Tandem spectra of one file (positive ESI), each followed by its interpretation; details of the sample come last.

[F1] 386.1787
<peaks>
- 203.1057|20.7 "C13H15O2+"
- 217.0847|21.0
- 231.1010|25.8
- 245.1156|34.5 "C15H17O3+"
- 249.1112|18.6 "C14H17O4+"
- 259.0961|24.7
- 263.1268|24.4 "C15H19O4+"
- 273.1111|40.7 "C16H17O4+"
- 277.1055|23.3 "C15H17O5+"
- 277.1384|18.9
- 291.1214|52.5 "C16H19O5+ loss of C2H9NO3"
- 301.1053|18.1 "C17H17O5+ loss of CH11NO3"
- 305.1370|45.9 "C17H21O5+ loss of CH7NO3"
- 309.1316|28.4 "C16H21O6+ loss of C2H7NO2"
- 319.1163|45.1 "C17H19O6+ loss of CH9NO2"
- 323.1473|43.5 "C17H23O6+ loss of CH5NO2"
- 333.1312|31.2 "C18H21O6+ loss of 2 H2O + NH3"
- 337.1265|49.8 "C17H21O7+ loss of CH7NO"
- 351.1417|100.0 "C18H23O7+ loss of H2O + NH3"
- 351.1788|22.5
- 354.1539|20.7
- 369.1524|66.7 "C18H25O8+ loss of NH3"
</peaks>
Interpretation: Ion C18H28NO8+, likely [M+NH4]+ of C18H24O8; structure open. Retention 332 s.

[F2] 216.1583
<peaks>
- 61.0283|4.2 "C2H5O2+"
- 71.0488|4.1 "C4H7O+"
- 93.0694|4.7 "C7H9+"
- 95.0851|3.4
- 97.0643|17.8 "C6H9O+"
- 98.0676|3.7
- 100.0751|4.3
- 102.0989|3.0
- 105.0694|5.5 "C8H9+"
- 119.0849|34.7 "C9H11+ loss of C2H11NO3"
- 121.1005|74.4 "C9H13+ loss of C2H9NO3"
- 123.0797|16.4 "C8H11O+ loss of C3H11NO2"
- 129.0902|8.0 "C7H13O2+ loss of C4H9NO"
- 130.0937|13.8
- 135.1161|10.6 "C10H15+ loss of CH7NO3"
- 139.1110|13.4 "C9H15O+ loss of C2H7NO2"
- 145.1004|23.1 "C11H13+ loss of H9NO3"
- 156.1094|5.6
- 163.1108|51.3 "C11H15O+ loss of 2 H2O + NH3"
- 181.1213|100.0 "C11H17O2+ loss of H2O + NH3"
- 199.1318|40.5 "C11H19O3+ loss of NH3"
</peaks>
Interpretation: Ion C11H22NO3+, likely [M+NH4]+ of C11H18O3; structure open. Retention 332 s.
Structure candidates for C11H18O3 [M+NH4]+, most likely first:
  5-(6-oxoheptyl)oxolan-2-one, CC(=O)CCCCCC1CCC(=O)O1: 0.30
  undecane-2,5,10-trione, CC(=O)CCCCC(=O)CCC(C)=O: 0.12
  CC(=O)CCCCC1OC(=O)CC1C (in silico): 0.04
  none of these: 0.54

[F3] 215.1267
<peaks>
- 69.0696|12.1 "C5H9+"
- 81.0695|16.7 "C6H9+"
- 95.0850|91.1 "C7H11+"
- 97.0643|34.6 "C6H9O+"
- 101.0956|18.4 "C6H13O+"
- 105.0693|22.9 "C8H9+"
- 113.0955|13.2 "C7H13O+"
- 119.0849|21.2 "C9H11+ loss of C2H8O4"
- 121.1005|37.3 "C9H13+ loss of C2H6O4"
- 123.0797|100.0 "C8H11O+ loss of C3H8O3"
- 129.0903|76.7 "C7H13O2+ loss of C4H6O2"
- 137.0955|9.6 "C9H13O+ loss of C2H6O3"
- 145.1005|13.5
- 151.0746|39.2 "C9H11O2+ loss of C2H8O2"
- 155.1057|45.4 "C9H15O2+ loss of C2H4O2"
- 157.0852|13.1 "C8H13O3+ loss of C3H6O"
- 163.1108|27.6
- 165.0901|19.3 "C10H13O2+ loss of CH6O2"
- 181.1213|48.2
- 183.1006|41.7 "C10H15O3+ loss of CH4O"
- 199.1319|17.9
- 215.1252|22.8 "C11H19O4+ (precursor)"
</peaks>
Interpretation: The ion is C11H19O4+. Retention 333 s.

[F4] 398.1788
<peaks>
- 229.1205|22.4 "C15H17O2+"
- 243.1008|25.6
- 257.1151|29.1 "C16H17O3+"
- 275.1263|33.6 "C16H19O4+"
- 285.1106|40.1 "C17H17O4+"
- 285.1468|25.7 "C18H21O3+"
- 289.1086|24.0
- 289.1383|22.5
- 303.1208|55.8 "C17H19O5+ loss of C2H9NO3"
- 317.1367|41.4 "C18H21O5+ loss of CH7NO3"
- 321.1316|35.3 "C17H21O6+ loss of C2H7NO2"
- 331.1154|44.2 "C18H19O6+ loss of CH9NO2"
- 335.1467|56.1 "C18H23O6+ loss of CH5NO2"
- 345.1302|33.3
- 345.1678|34.4
- 349.1262|58.9 "C18H21O7+ loss of CH7NO"
- 363.1412|100.0 "C19H23O7+ loss of H2O + NH3"
- 363.1787|44.4
- 366.1557|30.1
- 380.1726|23.3
- 381.1520|95.5 "C19H25O8+ loss of NH3"
- 398.1798|31.0 "C19H28NO8+ (precursor)"
</peaks>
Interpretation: Ion C19H28NO8+, likely [M+NH4]+ of C19H24O8; structure open. Retention 333 s.

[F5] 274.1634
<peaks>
- 111.0433|7.7 "C6H7O2+"
- 119.0848|3.4
- 133.1009|4.0
- 151.1109|6.6 "C10H15O+"
- 161.0952|19.3 "C11H13O+"
- 165.0903|3.0
- 171.0792|3.0
- 179.1057|78.3 "C11H15O2+ loss of C2H9NO3"
- 189.0900|29.4 "C12H13O2+ loss of CH11NO3"
- 197.1161|9.7 "C11H17O3+ loss of C2H7NO2"
- 207.1005|66.8 "C12H15O3+ loss of CH9NO2"
- 225.1108|100.0 "C12H17O4+ loss of CH7NO"
- 239.1258|4.2 "C13H19O4+ loss of H2O + NH3"
- 257.1373|4.9 "C13H21O5+ loss of NH3"
</peaks>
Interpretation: The ion is C13H24NO5+. Retention 333 s.

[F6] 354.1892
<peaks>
- 80.0490|14.1 "C5H6N+"
- 88.0388|36.7 "C3H6NO2+"
- 95.0850|20.0 "C7H11+"
- 140.0697|12.4 "C7H10NO2+"
- 175.1107|13.1 "C12H15O+"
- 202.1211|12.9 "C13H16NO+"
- 203.1055|15.6 "C13H15O2+"
- 234.1473|15.0 "C14H20NO2+"
- 262.1070|15.6
- 262.1411|18.2
- 273.1470|13.1 "C17H21O3+ loss of CH7NO3"
- 291.1581|11.9 "C17H23O4+ loss of CH5NO2"
- 294.1335|17.6
- 294.1689|53.4 "C16H24NO4+ loss of C2H4O2"
- 301.1424|12.9 "C18H21O4+ loss of 2 H2O + NH3"
- 305.1010|15.1
- 319.1528|33.9 "C18H23O5+ loss of H2O + NH3"
- 322.1278|33.0
- 322.1646|13.5
- 337.1262|15.5
- 337.1635|33.8 "C18H25O6+ loss of NH3"
- 354.1902|100.0 "C18H28NO6+ (precursor)"
</peaks>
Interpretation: The ion is C18H28NO6+. Retention 334 s.

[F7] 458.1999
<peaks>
- 72.0122|52.4
- 117.0540|51.1 "C5H9O3+"
- 131.0694|38.5 "C6H11O3+"
- 257.1168|32.3
- 271.0953|41.0
- 285.1108|41.1
- 299.1262|38.1 "C18H19O4+"
- 303.1214|31.9
- 317.1361|42.7 "C18H21O5+"
- 327.1207|37.2 "C19H19O5+"
- 331.1158|48.4 "C18H19O6+"
- 345.1313|72.1 "C19H21O6+"
- 363.1417|59.2 "C19H23O7+ loss of C2H9NO3"
- 373.1259|44.2 "C20H21O7+ loss of CH11NO3"
- 377.1575|51.9 "C20H25O7+ loss of CH7NO3"
- 381.1555|34.0
- 391.1369|82.6 "C20H23O8+ loss of CH9NO2"
- 395.1737|31.6
- 405.1495|49.7
- 409.1502|58.1
- 423.1624|100.0 "C21H27O9+ loss of H2O + NH3"
- 441.1779|35.2
</peaks>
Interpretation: Ion C21H32NO10+, likely [M+NH4]+ of C21H28O10; structure open. Retention 334 s.

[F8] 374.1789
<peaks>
- 72.0885|44.5
- 123.0797|51.9 "C8H11O+"
- 201.0899|25.8 "C13H13O2+"
- 205.0846|27.9 "C12H13O3+"
- 219.1008|42.8
- 229.0855|25.6 "C14H13O3+"
- 233.1152|35.6 "C14H17O3+"
- 247.0954|52.8 "C14H15O4+"
- 251.1266|27.2 "C14H19O4+"
- 261.1102|54.6 "C15H17O4+"
- 265.1057|29.5 "C14H17O5+"
- 279.1208|75.5 "C15H19O5+ loss of C2H9NO3"
- 289.1051|35.6 "C16H17O5+ loss of CH11NO3"
- 293.0999|27.2 "C15H17O6+ loss of C2H11NO2"
- 293.1363|37.5 "C16H21O5+ loss of CH7NO3"
- 297.1314|38.6 "C15H21O6+ loss of C2H7NO2"
- 307.1151|71.9 "C16H19O6+ loss of CH9NO2"
- 311.1464|47.7 "C16H23O6+ loss of CH5NO2"
- 321.1309|39.2 "C17H21O6+ loss of 2 H2O + NH3"
- 325.1264|77.8 "C16H21O7+ loss of CH7NO"
- 339.1414|100.0 "C17H23O7+ loss of H2O + NH3"
- 357.1516|54.9 "C17H25O8+ loss of NH3"
</peaks>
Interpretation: Ion C17H28NO8+, likely [M+NH4]+ of C17H24O8; structure open. Retention 335 s.

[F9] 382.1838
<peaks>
- 241.1211|22.0 "C16H17O2+"
- 245.1159|19.4 "C15H17O3+"
- 259.1308|22.2 "C16H19O3+"
- 269.1152|19.2 "C17H17O3+"
- 276.1242|18.1
- 287.1261|37.8 "C17H19O4+ loss of C2H9NO3"
- 301.1418|39.3 "C18H21O4+ loss of CH7NO3"
- 304.1209|22.6
- 305.1366|31.4 "C17H21O5+ loss of C2H7NO2"
- 315.1214|24.4 "C18H19O5+ loss of CH9NO2"
- 318.0959|34.9
- 319.1521|50.4 "C18H23O5+ loss of CH5NO2"
- 322.1276|23.2 "C16H20NO6+ loss of C3H8O"
- 329.1364|41.6 "C19H21O5+ loss of 2 H2O + NH3"
- 333.1316|35.7 "C18H21O6+ loss of CH7NO"
- 347.1471|97.5 "C19H23O6+ loss of H2O + NH3"
- 347.1841|26.3
- 350.1203|42.8
- 350.1605|25.8
- 364.1793|25.6
- 365.1204|19.9
- 365.1574|100.0 "C19H25O7+ loss of NH3"
</peaks>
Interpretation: The ion is C19H28NO7+. Retention 335 s.

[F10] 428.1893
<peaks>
- 59.0491|26.6 "C3H7O+"
- 72.0478|50.5
- 101.0592|59.8 "C5H9O2+"
- 117.0540|100.0 "C5H9O3+"
- 273.1102|28.5
- 287.1263|43.2 "C17H19O4+"
- 301.1058|31.0 "C17H17O5+"
- 305.1368|27.7 "C17H21O5+"
- 315.1210|45.6 "C18H19O5+"
- 315.1572|25.1 "C19H23O4+"
- 319.1163|26.4 "C17H19O6+"
- 333.1312|53.6 "C18H21O6+ loss of C2H9NO3"
- 343.1155|25.5 "C19H19O6+ loss of CH11NO3"
- 347.1472|45.5 "C19H23O6+ loss of CH7NO3"
- 351.1419|37.8 "C18H23O7+ loss of C2H7NO2"
- 361.1259|58.4 "C19H21O7+ loss of CH9NO2"
- 365.1577|57.5 "C19H25O7+ loss of CH5NO2"
- 375.1413|57.5 "C20H23O7+ loss of 2 H2O + NH3"
- 379.1377|55.6 "C19H23O8+ loss of CH7NO"
- 393.1494|99.8
- 393.1905|28.4
- 411.1624|64.5 "C20H27O9+ loss of NH3"
</peaks>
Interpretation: Ion C20H30NO9+, likely [M+NH4]+ of C20H26O9; structure open. Retention 335 s.

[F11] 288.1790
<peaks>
- 95.0486|68.5 "C6H7O+"
- 99.0435|10.1 "C5H7O2+"
- 121.0641|10.7 "C8H9O+"
- 127.0744|3.1
- 135.0798|9.3 "C9H11O+"
- 161.0952|7.1 "C11H13O+"
- 163.0744|23.3
- 175.1109|9.1 "C12H15O+"
- 177.0900|3.5
- 181.0851|3.2
- 193.0852|4.3 "C11H13O3+ loss of C3H13NO2"
- 193.1214|18.1 "C12H17O2+ loss of C2H9NO3"
- 195.1006|10.7 "C11H15O3+ loss of C3H11NO2"
- 203.1055|11.8 "C13H15O2+ loss of CH11NO3"
- 221.0800|4.0
- 221.1160|100.0 "C13H17O3+ loss of CH9NO2"
- 235.1315|4.6 "C14H19O3+ loss of 2 H2O + NH3"
- 239.0903|5.6
- 239.1266|7.3 "C13H19O4+ loss of CH7NO"
- 253.1421|25.2 "C14H21O4+ loss of H2O + NH3"
- 271.1161|3.1
</peaks>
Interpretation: Ion C14H26NO5+, likely [M+NH4]+ of C14H22O5; structure open. Retention 336 s.

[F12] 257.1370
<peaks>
- 83.0487|57.9 "C5H7O+"
- 99.0435|27.1 "C5H7O2+"
- 109.0642|43.7 "C7H9O+"
- 119.0848|40.0 "C9H11+"
- 123.0434|33.4 "C7H7O2+"
- 123.0797|39.7 "C8H11O+"
- 133.1004|32.6 "C10H13+"
- 137.0592|28.2 "C8H9O2+"
- 137.0955|53.5 "C9H13O+"
- 141.0539|35.2 "C7H9O3+"
- 151.0744|31.5 "C9H11O2+"
- 161.0952|68.5 "C11H13O+ loss of C2H8O4"
- 165.0537|47.0
- 165.0901|58.7 "C10H13O2+ loss of C3H8O3"
- 179.0699|32.4 "C10H11O3+ loss of C3H10O2"
- 179.1057|100.0 "C11H15O2+ loss of C2H6O3"
- 189.0900|34.2 "C12H13O2+ loss of CH8O3"
- 197.0794|29.8 "C10H13O4+ loss of C3H8O"
- 197.1161|56.7 "C11H17O3+ loss of C2H4O2"
- 207.1004|65.2 "C12H15O3+ loss of CH6O2"
- 225.0742|29.9
- 225.1105|42.5 "C12H17O4+ loss of CH4O"
</peaks>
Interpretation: Ion C13H21O5+, likely [M+H]+ of C13H20O5; structure open. Retention 336 s.

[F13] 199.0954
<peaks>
- 93.0694|4.6 "C7H9+"
- 97.0643|9.5 "C6H9O+"
- 107.0849|4.5 "C8H11+ loss of C2H4O4"
- 109.0642|3.5
- 111.0798|4.7 "C7H11O+ loss of C3H4O3"
- 121.0641|3.3
- 121.1005|5.4 "C9H13+ loss of CH2O4"
- 125.0591|17.2 "C7H9O2+ loss of C3H6O2"
- 135.1161|4.9
- 139.0746|85.1 "C8H11O2+ loss of C2H4O2"
- 163.1108|5.8
- 167.0694|100.0 "C9H11O3+ loss of CH4O"
- 181.1213|15.2
</peaks>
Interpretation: The ion is C10H15O4+. Retention 336 s.

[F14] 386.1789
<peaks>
- 72.0526|41.4
- 203.1051|19.0 "C13H15O2+"
- 231.1009|29.6
- 245.1160|31.3 "C15H17O3+"
- 247.1321|22.4 "C15H19O3+"
- 259.0964|23.2
- 263.1268|34.1 "C15H19O4+"
- 273.1109|34.3 "C16H17O4+"
- 277.1060|27.5 "C15H17O5+"
- 291.1210|72.8 "C16H19O5+ loss of C2H9NO3"
- 301.1056|19.6 "C17H17O5+ loss of CH11NO3"
- 305.1371|40.6 "C17H21O5+ loss of CH7NO3"
- 309.1319|33.5 "C16H21O6+ loss of C2H7NO2"
- 319.1161|49.9 "C17H19O6+ loss of CH9NO2"
- 319.1530|18.6
- 323.1474|51.3 "C17H23O6+ loss of CH5NO2"
- 333.1306|27.7 "C18H21O6+ loss of 2 H2O + NH3"
- 333.1686|21.9
- 337.1257|59.3 "C17H21O7+ loss of CH7NO"
- 351.1420|100.0 "C18H23O7+ loss of H2O + NH3"
- 351.1797|20.1
- 369.1523|57.1 "C18H25O8+ loss of NH3"
</peaks>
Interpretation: Ion C18H28NO8+, likely [M+NH4]+ of C18H24O8; structure open. Retention 337 s.

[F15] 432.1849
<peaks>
- 155.0697|43.1 "C8H11O3+"
- 167.0698|42.8 "C9H11O3+"
- 217.0860|36.3
- 245.0792|34.6
- 259.0955|48.7
- 263.0892|36.0
- 277.1056|61.1
- 287.0899|38.8 "C16H15O5+"
- 291.1213|44.0 "C16H19O5+"
- 305.0999|66.8 "C16H17O6+"
- 319.1158|61.7 "C17H19O6+"
- 323.1109|47.2 "C16H19O7+"
- 333.0941|36.8 "C17H17O7+ loss of C2H13NO3"
- 337.1263|100.0 "C17H21O7+ loss of C2H9NO3"
- 347.1088|37.8
- 351.1417|44.3 "C18H23O7+ loss of CH7NO3"
- 365.1209|90.1 "C18H21O8+ loss of CH9NO2"
- 369.1534|35.4 "C18H25O8+ loss of CH5NO2"
- 379.1319|43.8
- 383.1313|82.6 "C18H23O9+ loss of CH7NO"
- 397.1447|92.7
- 415.1606|34.8
</peaks>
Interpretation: Ion C19H30NO10+, likely [M+NH4]+ of C19H26O10; structure open. Retention 337 s.

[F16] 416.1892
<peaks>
- 188.1422|44.4 "C13H18N+"
- 219.1000|37.5 "C13H15O3+"
- 243.0997|33.7
- 247.0949|34.1
- 261.1110|40.7
- 275.1263|34.9 "C16H19O4+"
- 279.1220|30.0 "C15H19O5+"
- 289.1051|38.5 "C16H17O5+"
- 293.1365|30.4 "C16H21O5+"
- 303.1206|55.4 "C17H19O5+"
- 307.1157|40.4 "C16H19O6+"
- 321.1313|77.2 "C17H21O6+ loss of C2H9NO3"
- 331.1151|33.7 "C18H19O6+ loss of CH11NO3"
- 335.1098|27.9 "C17H19O7+ loss of C2H11NO2"
- 335.1462|46.8 "C18H23O6+ loss of CH7NO3"
- 339.1414|39.3 "C17H23O7+ loss of C2H7NO2"
- 349.1259|79.2 "C18H21O7+ loss of CH9NO2"
- 353.1574|34.8 "C18H25O7+ loss of CH5NO2"
- 363.1396|44.3
- 367.1363|57.1 "C18H23O8+ loss of CH7NO"
- 381.1525|100.0 "C19H25O8+ loss of H2O + NH3"
- 399.1638|39.9 "C19H27O9+ loss of NH3"
</peaks>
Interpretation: The ion is C19H30NO9+. Retention 337 s.

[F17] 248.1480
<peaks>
- 115.0747|4.6 "C6H11O2+"
- 125.0591|4.6 "C7H9O2+"
- 139.0747|15.8 "C8H11O2+"
- 167.0694|100.0 "C9H11O3+ loss of C2H11NO2"
- 199.0955|23.2 "C10H15O4+ loss of CH7NO"
</peaks>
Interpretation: Ion C11H22NO5+, likely [M+NH4]+ of C11H18O5; structure open. Class: Keto acids and derivatives. Retention 338 s.

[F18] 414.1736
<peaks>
- 59.0491|100.0 "C3H7O+"
- 117.0903|33.4 "C6H13O2+"
- 277.1060|33.9 "C15H17O5+"
- 287.0902|34.5 "C16H15O5+"
- 301.1064|38.8
- 301.1429|39.7
- 305.1376|34.2 "C17H21O5+"
- 319.1166|66.9 "C17H19O6+ loss of C2H9NO3"
- 319.1532|32.5 "C18H23O5+ loss of CH5NO4"
- 329.1374|35.3
- 333.1689|36.5
- 337.1270|51.6 "C17H21O7+ loss of C2H7NO2"
- 347.1111|56.2 "C18H19O7+ loss of CH9NO2"
- 347.1484|39.1
- 351.1420|49.0 "C18H23O7+ loss of CH5NO2"
- 361.1634|55.0
- 365.1217|78.0 "C18H21O8+ loss of CH7NO"
- 365.1598|40.5
- 379.1368|98.3 "C19H23O8+ loss of H2O + NH3"
- 379.1750|88.3
- 397.1387|55.2
- 397.1935|50.8
</peaks>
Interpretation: The ion is C19H28NO9+. Retention 339 s.

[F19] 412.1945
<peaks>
- 229.1217|25.5 "C15H17O2+"
- 257.1165|24.7
- 258.1833|24.6 "C17H24NO+"
- 271.1314|34.7 "C17H19O3+"
- 285.1102|21.4 "C17H17O4+"
- 289.1417|19.7 "C17H21O4+"
- 299.1262|37.6 "C18H19O4+"
- 303.1205|25.1 "C17H19O5+"
- 317.1365|59.3 "C18H21O5+ loss of C2H9NO3"
- 331.1521|42.9 "C19H23O5+ loss of CH7NO3"
- 335.1473|26.4 "C18H23O6+ loss of C2H7NO2"
- 345.1313|43.5 "C19H21O6+ loss of CH9NO2"
- 349.1304|22.1
- 349.1625|36.5 "C19H25O6+ loss of CH5NO2"
- 359.1464|47.7 "C20H23O6+ loss of 2 H2O + NH3"
- 363.1039|19.8
- 363.1420|42.5 "C19H23O7+ loss of CH7NO"
- 377.1184|24.0
- 377.1573|100.0 "C20H25O7+ loss of H2O + NH3"
- 395.1286|22.9
- 395.1715|64.5
- 412.1942|27.0 "C20H30NO8+ (precursor)"
</peaks>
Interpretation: The ion is C20H30NO8+. Retention 339 s.

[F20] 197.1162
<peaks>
- 81.0695|8.1 "C6H9+"
- 87.0436|10.6
- 91.0537|7.4 "C7H7+"
- 93.0694|8.8 "C7H9+"
- 95.0486|8.7 "C6H7O+"
- 95.0850|13.4 "C7H11+"
- 105.0693|11.9 "C8H9+ loss of C3H8O3"
- 109.0642|13.2 "C7H9O+ loss of C4H8O2"
- 109.1006|16.4 "C8H13+ loss of C3H4O3"
- 119.0849|41.6 "C9H11+ loss of C2H6O3"
- 121.0642|8.2 "C8H9O+ loss of C3H8O2"
- 123.0797|42.2 "C8H11O+ loss of C3H6O2"
- 133.1005|12.1 "C10H13+ loss of CH2O2 + H2O"
- 137.0592|19.6 "C8H9O2+ loss of C3H8O"
- 137.0954|100.0 "C9H13O+ loss of C2H4O2"
- 147.0795|7.2 "C10H11O+ loss of CH6O2"
- 151.1109|31.8 "C10H15O+ loss of CH2O2"
- 161.0952|25.4 "C11H13O+ loss of 2 H2O"
- 165.0537|7.9
- 165.0901|27.5 "C10H13O2+ loss of CH4O"
- 179.1057|52.8 "C11H15O2+ loss of H2O"
- 197.1161|42.4 "C11H17O3+ (precursor)"
</peaks>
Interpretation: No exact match. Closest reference: Methyl jasmonate, CCC=CCC1C(=O)CCC1CC(=O)OC ([M+H]+ 225.1485), shifted by -28.0313 (-C2H4). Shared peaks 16, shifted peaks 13. Likely C11H16O3, observed as [M+H]+. The link is tentative. Retention 339 s.

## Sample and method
Source given for the study: environmental samples
Method: laboratory 30
Material: algae extract 15% in marine DOM
Extract: PPL solid-phase extraction
Data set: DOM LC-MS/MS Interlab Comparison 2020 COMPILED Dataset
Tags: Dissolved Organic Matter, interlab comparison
